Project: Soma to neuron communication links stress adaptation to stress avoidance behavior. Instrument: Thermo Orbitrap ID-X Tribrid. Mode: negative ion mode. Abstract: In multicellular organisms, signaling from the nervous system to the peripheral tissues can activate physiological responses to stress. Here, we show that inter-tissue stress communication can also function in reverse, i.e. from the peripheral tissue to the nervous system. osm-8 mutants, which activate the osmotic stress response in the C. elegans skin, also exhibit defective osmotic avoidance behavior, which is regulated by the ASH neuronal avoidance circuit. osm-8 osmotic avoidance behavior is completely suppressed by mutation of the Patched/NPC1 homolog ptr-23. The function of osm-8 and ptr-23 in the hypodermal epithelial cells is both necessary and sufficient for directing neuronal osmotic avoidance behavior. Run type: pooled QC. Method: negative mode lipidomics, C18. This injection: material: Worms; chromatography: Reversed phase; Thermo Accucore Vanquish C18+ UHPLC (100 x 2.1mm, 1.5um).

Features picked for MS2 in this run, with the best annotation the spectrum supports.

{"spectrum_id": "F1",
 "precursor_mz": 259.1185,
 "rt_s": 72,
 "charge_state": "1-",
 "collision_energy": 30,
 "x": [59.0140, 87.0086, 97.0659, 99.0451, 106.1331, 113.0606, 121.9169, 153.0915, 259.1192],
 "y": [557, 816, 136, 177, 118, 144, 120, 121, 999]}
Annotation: The ion is C12H19O6-.
Peak formulas, by exact mass: 59.0140 C2H3O2- | 87.0086 C3H3O3- loss of C9H16O3 | 97.0659 C6H9O- loss of C6H10O5 | 99.0451 C5H7O2- loss of C7H12O4 | 113.0606 C6H9O2- loss of C6H10O4 | 153.0915 C9H13O2- loss of C3H6O4 | 259.1192 precursor

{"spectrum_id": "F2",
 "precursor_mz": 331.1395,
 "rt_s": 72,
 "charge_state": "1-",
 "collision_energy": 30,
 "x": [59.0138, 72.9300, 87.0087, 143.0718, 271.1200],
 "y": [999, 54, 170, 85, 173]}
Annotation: The ion is C15H23O8-.
Peak formulas, by exact mass: 59.0138 C2H3O2- | 87.0087 C3H3O3- | 143.0718 C7H11O3- loss of C8H12O5

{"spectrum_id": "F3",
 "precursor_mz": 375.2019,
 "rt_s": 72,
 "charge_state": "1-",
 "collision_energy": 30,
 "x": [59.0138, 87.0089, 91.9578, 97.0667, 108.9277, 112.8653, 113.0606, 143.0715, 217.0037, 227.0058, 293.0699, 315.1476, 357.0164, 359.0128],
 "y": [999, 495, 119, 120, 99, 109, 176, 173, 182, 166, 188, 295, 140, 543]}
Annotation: The ion is C18H31O8-. Another ion of the same compound would help confirm this.
Peak formulas, by exact mass: 59.0138 C2H3O2- | 87.0089 C3H3O3- | 97.0667 C6H9O- | 113.0606 C6H9O2- | 143.0715 C7H11O3-

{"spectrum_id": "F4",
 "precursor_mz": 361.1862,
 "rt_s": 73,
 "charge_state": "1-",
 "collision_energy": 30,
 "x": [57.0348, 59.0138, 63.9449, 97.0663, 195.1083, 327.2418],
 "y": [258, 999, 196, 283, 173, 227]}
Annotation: The ion is C17H29O8-.
Peak formulas, by exact mass: 57.0348 C3H5O- | 59.0138 C2H3O2- | 97.0663 C6H9O-

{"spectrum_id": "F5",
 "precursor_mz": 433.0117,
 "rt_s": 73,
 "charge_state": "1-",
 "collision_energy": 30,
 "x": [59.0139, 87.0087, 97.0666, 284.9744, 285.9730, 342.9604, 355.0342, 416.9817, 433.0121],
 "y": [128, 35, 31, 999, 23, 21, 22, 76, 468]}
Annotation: Unassigned.

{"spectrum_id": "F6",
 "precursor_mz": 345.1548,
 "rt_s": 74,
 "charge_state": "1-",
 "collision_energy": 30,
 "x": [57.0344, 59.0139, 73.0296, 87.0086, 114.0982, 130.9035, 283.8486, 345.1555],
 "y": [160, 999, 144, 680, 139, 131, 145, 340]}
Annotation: The ion is C16H25O8-.
Peak formulas, by exact mass: 57.0344 C3H5O- | 59.0139 C2H3O2- | 73.0296 C3H5O2- | 87.0086 C3H3O3- | 345.1555 precursor

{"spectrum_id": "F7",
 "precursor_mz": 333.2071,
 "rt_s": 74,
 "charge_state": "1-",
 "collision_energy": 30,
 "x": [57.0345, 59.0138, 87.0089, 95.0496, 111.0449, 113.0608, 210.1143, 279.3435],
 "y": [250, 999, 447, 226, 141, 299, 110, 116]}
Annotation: The ion is C20H29O4-.
Peak formulas, by exact mass: 57.0345 C3H5O- | 59.0138 C2H3O2- | 87.0089 C3H3O3- | 95.0496 C6H7O- | 111.0449 C6H7O2- | 113.0608 C6H9O2-

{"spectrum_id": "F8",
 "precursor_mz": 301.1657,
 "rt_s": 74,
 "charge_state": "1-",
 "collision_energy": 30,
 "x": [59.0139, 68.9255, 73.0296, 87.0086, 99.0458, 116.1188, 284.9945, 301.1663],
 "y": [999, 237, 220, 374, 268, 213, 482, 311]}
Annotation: The ion is C15H25O6-.
Peak formulas, by exact mass: 59.0139 C2H3O2- | 73.0296 C3H5O2- | 87.0086 C3H3O3- | 99.0458 C5H7O2- | 301.1663 precursor

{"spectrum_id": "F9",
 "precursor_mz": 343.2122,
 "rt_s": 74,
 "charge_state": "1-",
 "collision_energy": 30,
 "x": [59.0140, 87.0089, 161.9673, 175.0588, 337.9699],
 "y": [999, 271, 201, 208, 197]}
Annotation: The ion is C18H31O6-.
Peak formulas, by exact mass: 59.0140 C2H3O2- | 87.0089 C3H3O3-

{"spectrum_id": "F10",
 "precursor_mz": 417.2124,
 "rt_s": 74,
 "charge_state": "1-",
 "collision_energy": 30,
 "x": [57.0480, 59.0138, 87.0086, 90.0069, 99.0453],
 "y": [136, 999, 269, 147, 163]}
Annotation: The ion is C20H33O9-.
Peak formulas, by exact mass: 59.0138 C2H3O2- | 87.0086 C3H3O3- | 99.0453 C5H7O2-

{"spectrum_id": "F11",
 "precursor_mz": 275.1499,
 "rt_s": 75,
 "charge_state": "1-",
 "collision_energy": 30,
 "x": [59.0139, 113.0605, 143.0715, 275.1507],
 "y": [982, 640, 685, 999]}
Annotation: The ion is C13H23O6-.
Peak formulas, by exact mass: 59.0139 C2H3O2- | 113.0605 C6H9O2- loss of C7H14O4 | 143.0715 C7H11O3- loss of C6H12O3 | 275.1507 precursor

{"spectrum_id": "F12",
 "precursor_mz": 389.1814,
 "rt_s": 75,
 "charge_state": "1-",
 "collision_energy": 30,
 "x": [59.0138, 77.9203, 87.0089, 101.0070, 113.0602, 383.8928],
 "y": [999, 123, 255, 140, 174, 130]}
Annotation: The ion is C18H29O9-.
Peak formulas, by exact mass: 59.0138 C2H3O2- | 87.0089 C3H3O3- | 113.0602 C6H9O2-

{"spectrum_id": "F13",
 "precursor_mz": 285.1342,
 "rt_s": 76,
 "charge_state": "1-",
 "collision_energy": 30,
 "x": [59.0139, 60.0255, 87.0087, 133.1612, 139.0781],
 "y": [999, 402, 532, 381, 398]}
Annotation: The ion is C14H21O6-.
Peak formulas, by exact mass: 59.0139 C2H3O2- | 87.0087 C3H3O3- loss of C11H18O3

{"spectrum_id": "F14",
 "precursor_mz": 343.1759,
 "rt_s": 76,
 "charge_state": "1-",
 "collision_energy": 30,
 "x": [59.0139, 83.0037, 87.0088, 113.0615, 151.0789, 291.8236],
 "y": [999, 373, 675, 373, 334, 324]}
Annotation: The ion is C17H27O7-.
Peak formulas, by exact mass: 59.0139 C2H3O2- | 87.0088 C3H3O3- | 113.0615 C6H9O2-

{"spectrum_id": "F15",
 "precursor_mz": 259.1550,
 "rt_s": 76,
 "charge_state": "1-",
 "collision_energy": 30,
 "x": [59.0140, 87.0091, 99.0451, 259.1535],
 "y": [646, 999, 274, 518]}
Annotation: The ion is C13H23O5-.
Peak formulas, by exact mass: 59.0140 C2H3O2- | 87.0091 C3H3O3- loss of C10H20O2 | 99.0451 C5H7O2- loss of C8H16O3 | 259.1535 precursor

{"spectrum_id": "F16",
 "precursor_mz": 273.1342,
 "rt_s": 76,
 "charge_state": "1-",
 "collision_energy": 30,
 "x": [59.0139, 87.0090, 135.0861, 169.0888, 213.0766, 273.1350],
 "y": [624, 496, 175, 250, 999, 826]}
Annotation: The ion is C13H21O6-.
Peak formulas, by exact mass: 59.0139 C2H3O2- | 87.0090 C3H3O3- loss of C10H18O3 | 213.0766 C10H13O5- loss of C3H8O | 273.1350 precursor

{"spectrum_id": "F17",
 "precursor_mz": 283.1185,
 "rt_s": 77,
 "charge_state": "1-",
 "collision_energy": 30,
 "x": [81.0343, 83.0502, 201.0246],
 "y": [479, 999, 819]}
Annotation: The ion is C14H19O6-.
Peak formulas, by exact mass: 81.0343 C5H5O- | 83.0502 C5H7O-

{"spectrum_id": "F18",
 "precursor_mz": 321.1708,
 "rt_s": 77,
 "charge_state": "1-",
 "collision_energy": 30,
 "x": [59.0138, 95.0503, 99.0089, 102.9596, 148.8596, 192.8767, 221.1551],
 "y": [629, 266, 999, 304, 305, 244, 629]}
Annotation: The ion is C18H25O5-.
Peak formulas, by exact mass: 59.0138 C2H3O2- | 95.0503 C6H7O- | 99.0089 C4H3O3- | 221.1551 C14H21O2- loss of C4H4O3

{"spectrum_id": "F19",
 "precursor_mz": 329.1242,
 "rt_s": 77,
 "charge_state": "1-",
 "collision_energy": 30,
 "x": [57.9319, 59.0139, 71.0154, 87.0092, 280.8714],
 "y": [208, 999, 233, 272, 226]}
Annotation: The ion is C15H21O8-.
Peak formulas, by exact mass: 59.0139 C2H3O2- | 87.0092 C3H3O3-

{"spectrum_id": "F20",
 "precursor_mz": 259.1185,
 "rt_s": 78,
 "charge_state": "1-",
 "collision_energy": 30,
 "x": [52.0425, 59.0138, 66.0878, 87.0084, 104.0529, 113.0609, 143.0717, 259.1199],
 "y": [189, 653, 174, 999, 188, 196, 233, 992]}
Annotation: The ion is C12H19O6-.
Peak formulas, by exact mass: 59.0138 C2H3O2- | 87.0084 C3H3O3- loss of C9H16O3 | 113.0609 C6H9O2- loss of C6H10O4 | 143.0717 C7H11O3- loss of C5H8O3 | 259.1199 precursor
